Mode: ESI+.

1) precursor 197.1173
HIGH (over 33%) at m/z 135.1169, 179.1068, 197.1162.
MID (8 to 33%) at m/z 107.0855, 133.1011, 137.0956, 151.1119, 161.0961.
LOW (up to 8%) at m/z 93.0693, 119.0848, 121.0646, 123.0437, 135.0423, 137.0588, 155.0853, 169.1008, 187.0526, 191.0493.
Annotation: Fragments: 179.1068 C11H15O2+, 161.0961 C11H13O+, 137.0956 C9H13O+, 135.1169 C10H15+, 133.1011 C10H13+, 107.0855 C8H11+. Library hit: Loliolide; C11H16O3; [M+H]+; CC1(C)CC(O)CC2(C)OC(=O)C=C12. Eluted at 1.0 min.

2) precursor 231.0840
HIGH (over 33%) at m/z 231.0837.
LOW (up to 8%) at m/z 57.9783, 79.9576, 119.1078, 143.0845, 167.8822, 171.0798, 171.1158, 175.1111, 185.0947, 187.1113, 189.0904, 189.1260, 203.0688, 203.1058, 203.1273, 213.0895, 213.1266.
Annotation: No annotation. Eluted at 1.1 min.

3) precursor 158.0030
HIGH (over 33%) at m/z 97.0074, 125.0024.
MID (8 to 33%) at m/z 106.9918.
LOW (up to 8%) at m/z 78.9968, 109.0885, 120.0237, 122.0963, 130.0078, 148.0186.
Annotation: Unassigned. Eluted at 1.3 min.

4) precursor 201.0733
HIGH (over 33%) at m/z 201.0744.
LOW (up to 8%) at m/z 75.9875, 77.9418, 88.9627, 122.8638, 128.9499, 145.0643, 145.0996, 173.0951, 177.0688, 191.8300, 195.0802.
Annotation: No annotation. Eluted at 1.6 min.

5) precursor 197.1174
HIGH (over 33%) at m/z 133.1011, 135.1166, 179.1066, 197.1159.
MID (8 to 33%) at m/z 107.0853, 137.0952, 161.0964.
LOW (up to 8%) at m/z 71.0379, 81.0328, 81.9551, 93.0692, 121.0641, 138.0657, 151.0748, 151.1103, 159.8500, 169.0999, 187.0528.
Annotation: Peaks explained: 179.1066 C11H15O2+, 161.0964 C11H13O+, 135.1166 C10H15+, 133.1011 C10H13+. [M+H]+ of Loliolide (C11H16O3); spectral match. CC1(C)CC(O)CC2(C)OC(=O)C=C12. Eluted at 1.9 min.

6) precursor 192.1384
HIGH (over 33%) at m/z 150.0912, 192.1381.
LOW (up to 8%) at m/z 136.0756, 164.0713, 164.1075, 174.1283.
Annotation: Assigned ions: 150.0912 C9H12NO+, 136.0756 C8H10NO+. Likely formula C12H17NO ([M+H]+, ion C12H18NO+). Eluted at 2.4 min.

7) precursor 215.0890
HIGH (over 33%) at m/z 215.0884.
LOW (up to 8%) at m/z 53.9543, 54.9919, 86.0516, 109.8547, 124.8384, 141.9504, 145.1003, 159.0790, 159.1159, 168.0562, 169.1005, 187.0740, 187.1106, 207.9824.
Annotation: No annotation. Eluted at 2.4 min.

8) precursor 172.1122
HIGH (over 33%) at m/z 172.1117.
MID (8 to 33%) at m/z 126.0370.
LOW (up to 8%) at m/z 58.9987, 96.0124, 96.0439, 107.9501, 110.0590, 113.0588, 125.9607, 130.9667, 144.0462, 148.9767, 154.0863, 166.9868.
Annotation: Unknown. Eluted at 2.5 min.

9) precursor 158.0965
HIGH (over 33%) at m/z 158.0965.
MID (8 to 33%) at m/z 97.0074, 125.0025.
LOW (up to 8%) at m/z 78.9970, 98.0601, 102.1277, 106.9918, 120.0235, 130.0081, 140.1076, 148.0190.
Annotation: No confident match or formula. Eluted at 2.6 min.

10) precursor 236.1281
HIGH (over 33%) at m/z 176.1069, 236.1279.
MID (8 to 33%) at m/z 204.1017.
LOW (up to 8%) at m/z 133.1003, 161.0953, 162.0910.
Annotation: Peaks explained: 204.1017 C12H14NO2+, 176.1069 C11H14NO+. The ion is C13H18NO3+. Eluted at 3.3 min.
Structure candidates for C13H17NO3 [M+H]+, most likely first: 0.32 COC(=O)C1(C)C=C2C(=C(C)C(=O)C2C)CN1 | 0.03 COC(=O)C12C=CNC(=O)C1CC(C)=C(C)C2 | 0.65 other

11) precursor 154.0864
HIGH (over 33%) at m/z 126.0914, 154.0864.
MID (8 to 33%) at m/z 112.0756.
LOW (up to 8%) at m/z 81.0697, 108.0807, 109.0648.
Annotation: Fragment formulas: 126.0914 C7H12NO+, 112.0756 C6H10NO+, 108.0807 C7H10N+. The ion is C8H12NO2+. Eluted at 3.5 min.

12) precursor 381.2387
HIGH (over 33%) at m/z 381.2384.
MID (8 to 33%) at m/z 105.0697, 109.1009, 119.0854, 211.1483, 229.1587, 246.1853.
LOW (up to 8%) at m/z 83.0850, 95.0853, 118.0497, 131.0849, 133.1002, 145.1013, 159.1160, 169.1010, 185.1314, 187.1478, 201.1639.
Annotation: Fragment formulas: 246.1853 C16H24NO+, 105.0697 C8H9+. Formula only (level 4): C20H32N2O5, [M+H]+. Eluted at 4.2 min.

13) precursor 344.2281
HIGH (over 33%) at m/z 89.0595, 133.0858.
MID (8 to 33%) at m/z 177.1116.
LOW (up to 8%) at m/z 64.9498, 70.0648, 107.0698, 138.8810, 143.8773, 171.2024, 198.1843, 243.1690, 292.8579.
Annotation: Peaks explained: 177.1116 C8H17O4+, 133.0858 C6H13O3+, 107.0698 C4H11O3+, 89.0595 C4H9O2+. [M+NH4]+ of C14H30O8: heptaethylene glycol, OCCOCCOCCOCCOCCOCCOCCO. Likely class: Organooxygen compounds. Eluted at 4.5 min.
Structure candidates for C14H30O8 [M+NH4]+, most likely first: 0.93 heptaethylene glycol, OCCOCCOCCOCCOCCOCCOCCO | 0.07 other

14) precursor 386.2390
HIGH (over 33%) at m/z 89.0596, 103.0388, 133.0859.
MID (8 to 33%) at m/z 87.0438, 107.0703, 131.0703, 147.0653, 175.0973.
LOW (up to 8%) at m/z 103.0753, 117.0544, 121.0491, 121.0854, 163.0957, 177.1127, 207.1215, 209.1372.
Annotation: Likely formula C16H32O9 ([M+NH4]+, ion C16H36NO9+). Eluted at 4.6 min.
Structure candidates for C16H32O9 [M+NH4]+, most likely first: 0.47 CCOC(=O)COCCOCCOCCOCCOCCOCCO | 0.04 COC(=O)CCOCCOCCOCCOCCOCCOCCO | 0.03 OCCOCCOCCOC=COCCOCCOCCOCCO (in silico) | 0.46 other

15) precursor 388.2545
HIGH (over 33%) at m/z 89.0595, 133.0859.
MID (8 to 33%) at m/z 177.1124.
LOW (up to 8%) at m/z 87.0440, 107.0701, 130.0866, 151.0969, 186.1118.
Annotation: Main product ions: 177.1124 C8H17O4+, 133.0859 C6H13O3+, 89.0595 C4H9O2+. [M+NH4]+ of C16H34O9: Octaethylene glycol, OCCOCCOCCOCCOCCOCCOCCOCCO. Eluted at 4.8 min.
Structure candidates for C16H34O9 [M+NH4]+, most likely first: 0.91 Octaethylene glycol, OCCOCCOCCOCCOCCOCCOCCOCCO | 0.09 other

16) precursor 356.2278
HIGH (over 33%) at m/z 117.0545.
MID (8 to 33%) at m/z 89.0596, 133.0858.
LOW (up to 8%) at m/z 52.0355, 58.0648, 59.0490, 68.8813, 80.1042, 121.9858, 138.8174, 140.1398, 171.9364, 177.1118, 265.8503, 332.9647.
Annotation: Assigned ions: 177.1118 C8H17O4+, 133.0858 C6H13O3+, 117.0545 C5H9O3+, 89.0596 C4H9O2+. Likely formula C15H30O8 ([M+NH4]+, ion C15H34NO8+). Eluted at 5.3 min.
Structure candidates for C15H30O8 [M+NH4]+, most likely first: 0.46 CCOCCOCCOCCOCCOCCOCC(=O)OC | 0.54 other

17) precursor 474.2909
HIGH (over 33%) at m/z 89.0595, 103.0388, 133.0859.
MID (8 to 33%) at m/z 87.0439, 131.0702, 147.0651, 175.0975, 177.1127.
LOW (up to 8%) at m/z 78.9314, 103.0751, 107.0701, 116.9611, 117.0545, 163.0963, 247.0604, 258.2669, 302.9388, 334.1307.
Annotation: Assigned ions: 147.0651 C6H11O4+, 133.0859 C6H13O3+, 131.0702 C6H11O3+, 103.0388 C4H7O3+, 89.0595 C4H9O2+, 87.0439 C4H7O2+. Likely formula C20H40O11 ([M+NH4]+, ion C20H44NO11+). Eluted at 5.8 min.
Structure candidates for C20H40O11 [M+NH4]+, most likely first: 0.19 CCOC(=O)COCCOCCOCCOCCOCCOCCOCCOCCO (in silico) | 0.81 other

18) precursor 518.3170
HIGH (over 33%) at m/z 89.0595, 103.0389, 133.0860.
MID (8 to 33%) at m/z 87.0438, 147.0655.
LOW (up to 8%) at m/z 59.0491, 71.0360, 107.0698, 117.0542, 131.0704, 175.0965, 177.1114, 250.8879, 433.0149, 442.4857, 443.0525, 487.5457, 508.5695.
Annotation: Main product ions: 103.0389 C4H7O3+, 89.0595 C4H9O2+. Likely formula C22H44O12 ([M+NH4]+, ion C22H48NO12+). Eluted at 6.2 min.
Structure candidates for C22H44O12 [M+NH4]+, most likely first: 0.20 CCOC(=O)COCCOCCOCCOCCOCCOCCOCCOCCOCCO (in silico) | 0.03 COC(=O)CCOCCOCCOCCOCCOCCOCCOCCOCCOCCO | 0.77 other

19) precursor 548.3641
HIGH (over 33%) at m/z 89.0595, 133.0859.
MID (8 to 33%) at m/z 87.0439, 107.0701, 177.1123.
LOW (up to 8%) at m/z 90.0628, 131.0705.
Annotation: Fragment formulas: 133.0859 C6H13O3+, 89.0595 C4H9O2+, 87.0439 C4H7O2+. Likely formula C24H50O12 ([M+NH4]+, ion C24H54NO12+). Likely class: Organooxygen compounds. Eluted at 6.5 min.
Structure candidates for C24H50O12 [M+NH4]+, most likely first: 0.13 CCOCCOCCOCCOCCOCCOCCOCCOCCOCCOCCOCCO (in silico) | 0.87 other

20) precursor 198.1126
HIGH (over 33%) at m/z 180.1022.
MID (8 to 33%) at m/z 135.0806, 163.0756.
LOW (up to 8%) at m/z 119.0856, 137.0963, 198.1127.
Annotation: Main product ions: 180.1022 C10H14NO2+, 163.0756 C10H11O2+. Likely formula C10H15NO3 ([M+H]+, ion C10H16NO3+). Eluted at 6.5 min.

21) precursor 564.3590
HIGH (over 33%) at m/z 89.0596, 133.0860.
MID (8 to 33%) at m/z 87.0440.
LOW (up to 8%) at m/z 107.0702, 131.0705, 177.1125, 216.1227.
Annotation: [M+NH4]+ of C24H50O13. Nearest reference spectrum dodecaethylene glycol, OCCOCCOCCOCCOCCOCCOCCOCCOCCOCCOCCOCCO; the fit is partial, so an isomer is as likely. Eluted at 6.8 min.

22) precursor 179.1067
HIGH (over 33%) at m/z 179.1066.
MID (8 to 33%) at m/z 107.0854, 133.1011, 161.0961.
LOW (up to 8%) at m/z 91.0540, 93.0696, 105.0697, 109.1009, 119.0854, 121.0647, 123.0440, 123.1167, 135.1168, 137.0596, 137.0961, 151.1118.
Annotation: Fragment formulas: 161.0961 C11H13O+, 133.1011 C10H13+, 107.0854 C8H11+, 93.0696 C7H9+. The ion is C11H15O2+. Eluted at 6.8 min.

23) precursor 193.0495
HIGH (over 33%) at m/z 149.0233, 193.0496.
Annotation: The ion is C10H9O4+. May be an in-source fragment. Eluted at 7.0 min.

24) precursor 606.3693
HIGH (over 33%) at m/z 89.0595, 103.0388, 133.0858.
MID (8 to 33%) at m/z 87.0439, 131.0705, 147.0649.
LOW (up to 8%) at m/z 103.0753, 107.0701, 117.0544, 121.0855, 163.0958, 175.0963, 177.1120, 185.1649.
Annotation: Peaks explained: 103.0388 C4H7O3+, 89.0595 C4H9O2+. Likely formula C26H52O14 ([M+NH4]+, ion C26H56NO14+). Eluted at 7.0 min.
Structure candidates for C26H52O14 [M+NH4]+, most likely first: 0.11 CCOC(=O)COCCOCCOCCOCCOCCOCCOCCOCCOCCOCCOCCO (in silico) | 0.06 COC(=O)CCOCCOCCOCCOCCOCCOCCOCCOCCOCCOCCOCCO | 0.83 other

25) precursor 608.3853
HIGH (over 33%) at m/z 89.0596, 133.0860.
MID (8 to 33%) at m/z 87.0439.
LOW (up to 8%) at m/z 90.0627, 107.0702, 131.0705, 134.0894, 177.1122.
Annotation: Fragments: 133.0860 C6H13O3+, 89.0596 C4H9O2+, 87.0439 C4H7O2+. Tentative: HO-PEG13-OH (C26H54O14, [M+NH4]+), OCCOCCOCCOCCOCCOCCOCCOCCOCCOCCOCCOCCOCCO, or a close isomer. Eluted at 7.1 min.

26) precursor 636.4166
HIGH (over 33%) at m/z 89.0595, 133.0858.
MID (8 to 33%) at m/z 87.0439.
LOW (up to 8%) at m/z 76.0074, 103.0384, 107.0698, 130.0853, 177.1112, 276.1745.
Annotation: Peaks explained: 177.1112 C8H17O4+, 133.0858 C6H13O3+, 89.0595 C4H9O2+, 87.0439 C4H7O2+. Likely formula C28H58O14 ([M+NH4]+, ion C28H62NO14+). Eluted at 7.1 min.
Structure candidates for C28H58O14 [M+NH4]+, most likely first: 0.19 CCOCCOCCOCCOCCOCCOCCOCCOCCOCCOCCOCCOCCOCCO | 0.13 OCCOCCOCCOCCOCCOCCOCCCCOCCOCCOCCOCCOCCOCCO (in silico) | 0.68 other

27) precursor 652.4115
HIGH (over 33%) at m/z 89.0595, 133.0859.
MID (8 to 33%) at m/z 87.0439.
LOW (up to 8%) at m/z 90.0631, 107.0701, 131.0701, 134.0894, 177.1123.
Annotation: Assigned ions: 177.1123 C8H17O4+, 133.0859 C6H13O3+, 89.0595 C4H9O2+, 87.0439 C4H7O2+. Tentative: HO-PEG14-OH (C28H58O15, [M+NH4]+), OCCOCCOCCOCCOCCOCCOCCOCCOCCOCCOCCOCCOCCOCCO, or a close isomer. Eluted at 7.4 min.

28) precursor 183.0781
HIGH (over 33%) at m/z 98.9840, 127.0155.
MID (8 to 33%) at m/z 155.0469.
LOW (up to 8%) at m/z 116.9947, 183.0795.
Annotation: Fragment formulas: 155.0469 C4H12O4P+, 127.0155 C2H8O4P+, 98.9840 H4O4P+. [M+H]+ of C6H15O4P: Triethyl phosphate, CCOP(=O)(OCC)OCC. Eluted at 7.5 min.
Structure candidates for C6H15O4P [M+H]+, most likely first: 0.98 Triethyl phosphate, CCOP(=O)(OCC)OCC | 0.02 other

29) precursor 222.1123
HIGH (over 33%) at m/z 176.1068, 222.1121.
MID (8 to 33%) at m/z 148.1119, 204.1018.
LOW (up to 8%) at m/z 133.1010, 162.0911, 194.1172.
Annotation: Likely formula C12H15NO3 ([M+H]+, ion C12H16NO3+). Eluted at 7.8 min.

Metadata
Source given for the study: environmental samples
Mass spectrometer: Q Exactive
Preparation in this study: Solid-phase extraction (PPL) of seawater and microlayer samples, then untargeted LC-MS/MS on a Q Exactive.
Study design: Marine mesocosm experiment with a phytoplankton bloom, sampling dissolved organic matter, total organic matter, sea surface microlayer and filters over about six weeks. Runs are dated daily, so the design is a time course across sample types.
Sample: setting: seaspray mesocosm; extract: solid-phase extraction (PPL); material: filter
Title: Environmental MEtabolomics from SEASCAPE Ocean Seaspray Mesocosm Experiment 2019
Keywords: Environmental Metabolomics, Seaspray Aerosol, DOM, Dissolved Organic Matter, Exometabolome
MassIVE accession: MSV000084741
